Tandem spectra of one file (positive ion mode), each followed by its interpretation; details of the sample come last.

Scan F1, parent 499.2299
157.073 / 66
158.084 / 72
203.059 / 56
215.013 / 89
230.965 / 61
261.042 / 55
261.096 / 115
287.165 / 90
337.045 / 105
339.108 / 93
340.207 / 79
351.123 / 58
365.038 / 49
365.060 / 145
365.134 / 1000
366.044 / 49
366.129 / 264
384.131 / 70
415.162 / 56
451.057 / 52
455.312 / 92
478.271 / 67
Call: C26H36NaO8+; most likely C13H18O4 as [2M+Na]+. No structure assigned. Class: Benzene and substituted derivatives. This ion alone may not settle the call. Observed at 59 s.
Peak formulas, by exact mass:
261.042 C13H9O6+
287.165 C18H23O3+
351.123 C19H20NaO5+
365.134 C20H22NaO5+

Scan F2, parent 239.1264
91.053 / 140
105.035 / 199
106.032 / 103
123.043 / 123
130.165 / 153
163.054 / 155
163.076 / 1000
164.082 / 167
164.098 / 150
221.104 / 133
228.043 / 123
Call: C13H19O4+; most likely C13H18O4 as [M+H]+. No structure assigned. Class: Benzene and substituted derivatives. Observed at 60 s.
Chance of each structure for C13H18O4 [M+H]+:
30% 1-(2-hydroxypropoxy)propan-2-yl benzoate, CC(O)COCC(C)OC(=O)c1ccccc1
12% 3-(3-hydroxypropoxy)propyl benzoate, O=C(OCCCOCCCO)c1ccccc1
6% 2-(2-hydroxypropoxy)propyl benzoate, CC(O)COC(C)COC(=O)c1ccccc1
6% 1-(1-hydroxypropan-2-yloxy)propan-2-yl benzoate, CC(CO)OCC(C)OC(=O)c1ccccc1
3% 2-(1-hydroxypropan-2-yloxy)propyl benzoate, CC(CO)OC(C)COC(=O)c1ccccc1
43% not listed
Peak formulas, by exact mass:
91.053 C7H7+
105.035 C7H5O+
123.043 C7H7O2+
163.076 C10H11O2+ loss of C3H8O2

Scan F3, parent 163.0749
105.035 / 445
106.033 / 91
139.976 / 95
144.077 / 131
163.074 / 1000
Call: Composition C10H11O2+; not identified further. Observed at 124 s.
Chance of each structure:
10% 3-hydroxypropyl benzoate, O=C(OCCCO)c1ccccc1 as [M+H-H2O]+
5% Allyl benzoate, C=CCOC(=O)c1ccccc1 as [M+H]+
5% Benzoylacetone, CC(=O)CC(=O)c1ccccc1 as [M+H]+
80% not listed
Peak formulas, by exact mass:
105.035 C7H5O+ loss of C3H6O
163.074 C10H11O2+ (precursor)

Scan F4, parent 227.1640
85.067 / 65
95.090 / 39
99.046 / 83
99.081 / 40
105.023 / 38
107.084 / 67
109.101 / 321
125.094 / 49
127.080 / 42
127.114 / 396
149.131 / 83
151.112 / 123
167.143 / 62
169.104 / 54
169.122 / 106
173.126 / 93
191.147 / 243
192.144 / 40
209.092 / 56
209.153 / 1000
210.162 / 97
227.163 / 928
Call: C13H23O3+; most likely C13H22O3 as [M+H]+. No structure assigned. Observed at 178 s.
Peak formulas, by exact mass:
99.081 C6H11O+
107.084 C8H11+
109.101 C8H13+
149.131 C11H17+ loss of C2H6O3
151.112 C10H15O+ loss of C3H8O2
167.143 C11H19O+ loss of C2H4O2
169.122 C10H17O2+ loss of C3H6O
209.153 C13H21O2+ loss of H2O
227.163 C13H23O3+ (precursor)

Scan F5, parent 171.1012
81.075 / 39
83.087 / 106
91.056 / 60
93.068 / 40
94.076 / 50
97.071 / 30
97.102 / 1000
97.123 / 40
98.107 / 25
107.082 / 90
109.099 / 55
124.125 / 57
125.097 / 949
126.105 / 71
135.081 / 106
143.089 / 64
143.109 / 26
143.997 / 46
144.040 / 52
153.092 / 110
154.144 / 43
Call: Composition C9H15O3+; not identified further. Observed at 186 s.
Peak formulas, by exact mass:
83.087 C6H11+ loss of C3H4O3
91.056 C7H7+ loss of C2H8O3
97.102 C7H13+ loss of C2H2O3
125.097 C8H13O+ loss of CH2O2
135.081 C9H11O+ loss of 2 H2O
153.092 C9H13O2+ loss of H2O

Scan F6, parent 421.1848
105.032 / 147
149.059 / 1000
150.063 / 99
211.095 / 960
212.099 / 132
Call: Composition C22H29O8+; not identified further. Class: Benzene and substituted derivatives. Observed at 197 s.
Peak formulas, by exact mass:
105.032 C7H5O+
149.059 C9H9O2+
211.095 C11H15O4+

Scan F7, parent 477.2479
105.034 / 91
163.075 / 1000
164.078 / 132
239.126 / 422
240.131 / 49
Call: Composition C26H37O8+; not identified further. Class: Benzene and substituted derivatives. Observed at 241 s.
Chance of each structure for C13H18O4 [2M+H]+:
30% 1-(2-hydroxypropoxy)propan-2-yl benzoate, CC(O)COCC(C)OC(=O)c1ccccc1
12% 3-(3-hydroxypropoxy)propyl benzoate, O=C(OCCCOCCCO)c1ccccc1
8% 1-(1-hydroxypropan-2-yloxy)propan-2-yl benzoate, CC(CO)OCC(C)OC(=O)c1ccccc1
7% 2-(2-hydroxypropoxy)propyl benzoate, CC(O)COC(C)COC(=O)c1ccccc1
43% not listed
Peak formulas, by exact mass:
105.034 C7H5O+
163.075 C10H11O2+
239.126 C13H19O4+

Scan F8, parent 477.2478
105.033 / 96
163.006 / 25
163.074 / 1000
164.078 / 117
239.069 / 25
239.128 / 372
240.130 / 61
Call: Composition C26H37O8+; not identified further. Observed at 243 s.
Chance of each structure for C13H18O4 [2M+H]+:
30% 1-(2-hydroxypropoxy)propan-2-yl benzoate, CC(O)COCC(C)OC(=O)c1ccccc1
12% 3-(3-hydroxypropoxy)propyl benzoate, O=C(OCCCOCCCO)c1ccccc1
8% 1-(1-hydroxypropan-2-yloxy)propan-2-yl benzoate, CC(CO)OCC(C)OC(=O)c1ccccc1
7% 2-(2-hydroxypropoxy)propyl benzoate, CC(O)COC(C)COC(=O)c1ccccc1
43% not listed
Peak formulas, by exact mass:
105.033 C7H5O+
163.074 C10H11O2+
239.128 C13H19O4+

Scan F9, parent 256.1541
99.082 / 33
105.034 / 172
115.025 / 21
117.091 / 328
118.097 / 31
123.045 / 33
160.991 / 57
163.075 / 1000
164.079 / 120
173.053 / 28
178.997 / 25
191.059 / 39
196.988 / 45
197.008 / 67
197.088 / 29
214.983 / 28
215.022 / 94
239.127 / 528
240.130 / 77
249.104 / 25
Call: C13H22NO4+; most likely C13H18O4 as [M+NH4]+. No structure assigned. Class: Benzene and substituted derivatives. Observed at 247 s.
Chance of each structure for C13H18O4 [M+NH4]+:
28% 1-(2-hydroxypropoxy)propan-2-yl benzoate, CC(O)COCC(C)OC(=O)c1ccccc1
9% 1-(1-hydroxypropan-2-yloxy)propan-2-yl benzoate, CC(CO)OCC(C)OC(=O)c1ccccc1
7% 2-(2-hydroxypropoxy)propyl benzoate, CC(O)COC(C)COC(=O)c1ccccc1
3% 2-(1-hydroxypropan-2-yloxy)propyl benzoate, CC(CO)OC(C)COC(=O)c1ccccc1
53% not listed
Peak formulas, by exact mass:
105.034 C7H5O+
117.091 C6H13O2+
163.075 C10H11O2+ loss of C3H11NO2
239.127 C13H19O4+ loss of NH3

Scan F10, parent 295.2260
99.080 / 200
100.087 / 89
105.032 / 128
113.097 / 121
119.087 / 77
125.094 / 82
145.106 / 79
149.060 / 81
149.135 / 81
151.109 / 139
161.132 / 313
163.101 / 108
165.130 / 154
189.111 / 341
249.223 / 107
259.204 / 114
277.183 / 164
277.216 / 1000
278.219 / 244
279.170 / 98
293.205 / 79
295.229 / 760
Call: Composition C18H31O3+; not identified further. Observed at 248 s.
Peak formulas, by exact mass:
99.080 C6H11O+
105.032 C7H5O+
113.097 C7H13O+
149.060 C9H9O2+
161.132 C12H17+
249.223 C17H29O+ loss of CH2O2
259.204 C18H27O+ loss of 2 H2O
277.216 C18H29O2+ loss of H2O
295.229 C18H31O3+ (precursor)

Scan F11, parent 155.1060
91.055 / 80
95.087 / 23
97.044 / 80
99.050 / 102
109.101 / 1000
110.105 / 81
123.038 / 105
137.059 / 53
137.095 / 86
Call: C9H15O2+; most likely C9H14O2 as [M+H]+. No structure assigned. Observed at 259 s.
Chance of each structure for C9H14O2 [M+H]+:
43% 2-nonen-4-olide, CCCCCC1C=CC(=O)O1
5% 2-butan-2-yl-2,3-dihydropyran-6-one, CCC(C)C1CC=CC(=O)O1
3% 2-butyl-3-methyl-2H-furan-5-one, CCCCC1OC(=O)C=C1C
49% not listed
Peak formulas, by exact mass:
91.055 C7H7+ loss of C2H8O2
109.101 C8H13+ loss of CH2O2
137.095 C9H13O+ loss of H2O

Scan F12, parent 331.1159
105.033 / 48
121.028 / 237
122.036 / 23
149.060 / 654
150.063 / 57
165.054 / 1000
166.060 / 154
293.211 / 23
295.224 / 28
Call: C18H19O6+; most likely C18H18O6 as [M+H]+. No structure assigned. Class: Benzene and substituted derivatives. Observed at 275 s.
Chance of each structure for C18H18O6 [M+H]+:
15% O=C(OCCOCCOC(=O)c1ccc(O)cc1)c1ccccc1 (in silico)
3% O=C(OCCOCCOC(=O)c1ccccc1O)c1ccccc1 (in silico)
82% not listed
Peak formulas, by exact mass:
105.033 C7H5O+
121.028 C7H5O2+
149.060 C9H9O2+
165.054 C9H9O3+

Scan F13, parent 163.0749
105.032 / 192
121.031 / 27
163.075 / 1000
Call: Composition C10H11O2+; not identified further. May be an in-source fragment. Observed at 280 s.
Peak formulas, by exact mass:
105.032 C7H5O+ loss of C3H6O
163.075 C10H11O2+ (precursor)

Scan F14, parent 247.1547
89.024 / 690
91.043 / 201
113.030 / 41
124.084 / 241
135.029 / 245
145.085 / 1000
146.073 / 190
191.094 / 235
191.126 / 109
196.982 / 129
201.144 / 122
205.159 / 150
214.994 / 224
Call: C12H23O5+; most likely C12H22O5 as [M+H]+. No structure assigned. Observed at 285 s.
Chance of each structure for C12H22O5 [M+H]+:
19% dibutyl (s)-malate, CCCCOC(=O)CC(O)C(=O)OCCCC
6% butyl 2-(2-butoxy-2-oxoethoxy)acetate, CCCCOC(=O)COCC(=O)OCCCC
75% not listed
Peak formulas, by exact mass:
89.024 C3H5O3+
135.029 C4H7O5+
145.085 C7H13O3+
191.094 C8H15O5+ loss of C4H8
191.126 C9H19O4+ loss of C3H4O

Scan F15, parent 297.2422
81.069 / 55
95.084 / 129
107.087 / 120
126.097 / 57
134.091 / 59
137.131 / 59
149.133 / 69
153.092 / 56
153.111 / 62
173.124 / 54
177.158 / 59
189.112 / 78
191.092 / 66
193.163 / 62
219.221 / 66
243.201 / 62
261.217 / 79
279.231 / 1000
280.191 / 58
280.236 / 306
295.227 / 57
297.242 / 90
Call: Composition C18H33O3+; not identified further. Observed at 290 s.
Peak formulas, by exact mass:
81.069 C6H9+
95.084 C7H11+
137.131 C10H17+
149.133 C11H17+
153.092 C9H13O2+
279.231 C18H31O2+ loss of H2O
297.242 C18H33O3+ (precursor)

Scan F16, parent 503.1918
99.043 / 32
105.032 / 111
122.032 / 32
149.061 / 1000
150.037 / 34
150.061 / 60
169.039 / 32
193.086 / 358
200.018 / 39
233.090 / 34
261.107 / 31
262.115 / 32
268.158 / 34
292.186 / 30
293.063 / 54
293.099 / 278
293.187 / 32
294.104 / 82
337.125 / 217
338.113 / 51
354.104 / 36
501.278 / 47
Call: C26H31O10+; most likely C26H30O10 as [M+H]+. No structure assigned. Observed at 335 s.
Chance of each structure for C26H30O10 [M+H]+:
22% O=C(CCC(=O)OCCOCCOC(=O)c1ccccc1)OCCOCCOC(=O)c1ccccc1 (in silico)
78% not listed
Peak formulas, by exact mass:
105.032 C7H5O+
149.061 C9H9O2+
193.086 C11H13O3+
293.063 C14H13O7+
293.099 C15H17O6+

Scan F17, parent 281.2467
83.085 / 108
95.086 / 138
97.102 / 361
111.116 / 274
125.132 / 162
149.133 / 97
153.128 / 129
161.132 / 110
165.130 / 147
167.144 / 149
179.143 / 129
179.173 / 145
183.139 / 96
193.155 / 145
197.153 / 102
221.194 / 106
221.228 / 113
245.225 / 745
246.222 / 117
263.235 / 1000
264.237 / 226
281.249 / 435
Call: Composition C18H33O2+; not identified further. Class: Fatty Acyls. Observed at 373 s.
Peak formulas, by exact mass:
83.085 C6H11+
95.086 C7H11+
97.102 C7H13+
111.116 C8H15+
125.132 C9H17+
149.133 C11H17+
153.128 C10H17O+
167.144 C11H19O+
179.143 C12H19O+
183.139 C11H19O2+ loss of C7H14
197.153 C12H21O2+ loss of C6H12
221.228 C16H29+ loss of C2H4O2
245.225 C18H29+ loss of 2 H2O
263.235 C18H31O+ loss of H2O
281.249 C18H33O2+ (precursor)

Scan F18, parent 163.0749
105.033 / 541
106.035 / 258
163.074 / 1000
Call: Composition C10H11O2+; not identified further. Observed at 399 s.
Chance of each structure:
16% Benzoylacetone, CC(=O)CC(=O)c1ccccc1 as [M+H]+
16% Allyl benzoate, C=CCOC(=O)c1ccccc1 as [M+H]+
4% 3-hydroxypropyl benzoate, O=C(OCCCO)c1ccccc1 as [M+H-H2O]+
64% not listed
Peak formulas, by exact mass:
105.033 C7H5O+ loss of C3H6O
163.074 C10H11O2+ (precursor)

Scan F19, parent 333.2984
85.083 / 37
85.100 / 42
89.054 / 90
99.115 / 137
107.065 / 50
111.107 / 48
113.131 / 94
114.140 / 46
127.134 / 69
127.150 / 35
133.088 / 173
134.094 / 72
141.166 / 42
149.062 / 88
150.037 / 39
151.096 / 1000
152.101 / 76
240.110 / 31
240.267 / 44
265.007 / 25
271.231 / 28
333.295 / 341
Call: C19H41O4+; most likely C19H40O4 as [M+H]+. No structure assigned. Observed at 400 s.
Chance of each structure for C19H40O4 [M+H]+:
51% 2-[2-(2-tridecoxyethoxy)ethoxy]ethanol, CCCCCCCCCCCCCOCCOCCOCCO
5% 2-[2-[2-(11-methyldodecoxy)ethoxy]ethoxy]ethanol, CC(C)CCCCCCCCCCOCCOCCOCCO
44% not listed
Peak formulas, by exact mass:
85.100 C6H13+
99.115 C7H15+
113.131 C8H17+
151.096 C6H15O4+

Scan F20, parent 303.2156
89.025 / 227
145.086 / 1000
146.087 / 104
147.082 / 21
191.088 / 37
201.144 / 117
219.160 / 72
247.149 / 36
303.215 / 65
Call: C16H31O5+; most likely C16H30O5 as [M+H]+. No structure assigned. Class: Fatty Acyls. Observed at 405 s.
Chance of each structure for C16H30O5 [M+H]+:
50% dibutyl 2-butoxybutanedioate, CCCCOC(=O)CC(OCCCC)C(=O)OCCCC
15% bis(2-methylpropyl) 2-(2-methylpropoxy)butanedioate, CC(C)COC(=O)CC(OCC(C)C)C(=O)OCC(C)C
35% not listed
Peak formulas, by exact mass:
89.025 C3H5O3+
145.086 C7H13O3+
219.160 C11H23O4+ loss of C5H8O
303.215 C16H31O5+ (precursor)

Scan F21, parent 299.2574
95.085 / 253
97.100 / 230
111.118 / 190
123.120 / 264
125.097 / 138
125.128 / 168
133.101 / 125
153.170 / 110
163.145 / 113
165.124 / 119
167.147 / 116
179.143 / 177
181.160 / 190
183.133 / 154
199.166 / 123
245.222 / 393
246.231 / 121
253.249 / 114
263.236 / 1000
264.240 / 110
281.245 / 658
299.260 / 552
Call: Composition C18H35O3+; not identified further. Observed at 405 s.
Chance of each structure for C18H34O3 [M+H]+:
24% FA 18:1+1O, CCCCCCCCC1OC1CCCCCCCC(=O)O
4% 10-Oxooctadecanoic acid, CCCCCCCCC(=O)CCCCCCCCC(=O)O
72% not listed
Peak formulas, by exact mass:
95.085 C7H11+
97.100 C7H13+
111.118 C8H15+
125.097 C8H13O+
133.101 C10H13+
181.160 C12H21O+
263.236 C18H31O+ loss of 2 H2O
281.245 C18H33O2+ loss of H2O
299.260 C18H35O3+ (precursor)

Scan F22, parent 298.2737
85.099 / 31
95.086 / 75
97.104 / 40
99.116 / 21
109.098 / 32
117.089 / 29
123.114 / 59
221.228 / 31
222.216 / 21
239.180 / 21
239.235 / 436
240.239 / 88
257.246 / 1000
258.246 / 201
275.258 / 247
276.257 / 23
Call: Composition C18H36NO2+; not identified further. Observed at 455 s.
Peak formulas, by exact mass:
95.086 C7H11+
239.235 C16H31O+ loss of C2H5NO
257.246 C16H33O2+ loss of C2H3N

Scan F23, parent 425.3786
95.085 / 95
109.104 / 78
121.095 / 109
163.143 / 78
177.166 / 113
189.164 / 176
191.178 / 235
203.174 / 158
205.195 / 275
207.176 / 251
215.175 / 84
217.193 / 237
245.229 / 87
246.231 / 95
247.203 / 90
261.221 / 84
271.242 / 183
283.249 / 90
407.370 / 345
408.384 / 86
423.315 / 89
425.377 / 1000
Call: Composition C30H49O+; not identified further. Class: Prenol lipids. Observed at 489 s.
Chance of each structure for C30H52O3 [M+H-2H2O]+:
24% Protopanaxadiol, CC(C)=CCCC(C)(O)C1CCC2(C)C1C(O)CC1C3(C)CCC(O)C(C)(C)C3CCC12C
76% not listed
Peak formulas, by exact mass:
95.085 C7H11+
177.166 C13H21+
189.164 C14H21+
191.178 C14H23+
205.195 C15H25+
207.176 C14H23O+
217.193 C16H25+
245.229 C18H29+
247.203 C17H27O+
261.221 C18H29O+
271.242 C20H31+
407.370 C30H47+ loss of H2O
425.377 C30H49O+ (precursor)

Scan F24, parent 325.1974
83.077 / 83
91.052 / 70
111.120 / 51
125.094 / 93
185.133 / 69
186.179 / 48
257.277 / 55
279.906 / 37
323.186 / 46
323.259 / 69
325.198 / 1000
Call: No annotation. Observed at 505 s.

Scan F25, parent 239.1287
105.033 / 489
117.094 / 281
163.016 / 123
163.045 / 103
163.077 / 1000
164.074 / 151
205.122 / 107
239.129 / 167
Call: C13H19O4+; most likely C13H18O4 as [M+H]+. No structure assigned. Class: Benzene and substituted derivatives. Observed at 558 s.
Chance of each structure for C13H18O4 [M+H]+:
30% 1-(2-hydroxypropoxy)propan-2-yl benzoate, CC(O)COCC(C)OC(=O)c1ccccc1
12% 3-(3-hydroxypropoxy)propyl benzoate, O=C(OCCCOCCCO)c1ccccc1
6% 2-(2-hydroxypropoxy)propyl benzoate, CC(O)COC(C)COC(=O)c1ccccc1
6% 1-(1-hydroxypropan-2-yloxy)propan-2-yl benzoate, CC(CO)OCC(C)OC(=O)c1ccccc1
3% 2-(1-hydroxypropan-2-yloxy)propyl benzoate, CC(CO)OC(C)COC(=O)c1ccccc1
43% not listed
Peak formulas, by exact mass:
105.033 C7H5O+
163.077 C10H11O2+ loss of C3H8O2
239.129 C13H19O4+ (precursor)

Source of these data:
Sample origin: Homo sapiens
Mass spectrometer: maXis
Study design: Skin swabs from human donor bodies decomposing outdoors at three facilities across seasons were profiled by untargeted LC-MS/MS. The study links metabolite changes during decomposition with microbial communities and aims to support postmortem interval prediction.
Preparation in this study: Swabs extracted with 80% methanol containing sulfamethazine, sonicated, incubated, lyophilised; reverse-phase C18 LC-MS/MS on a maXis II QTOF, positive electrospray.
Sample metadata: treatment: decomposition of donor body outdoors; clinical group: deceased; material: skin swab; extract: 80% methanol; method: reverse phase C18, positive ESI, maXis II
Study: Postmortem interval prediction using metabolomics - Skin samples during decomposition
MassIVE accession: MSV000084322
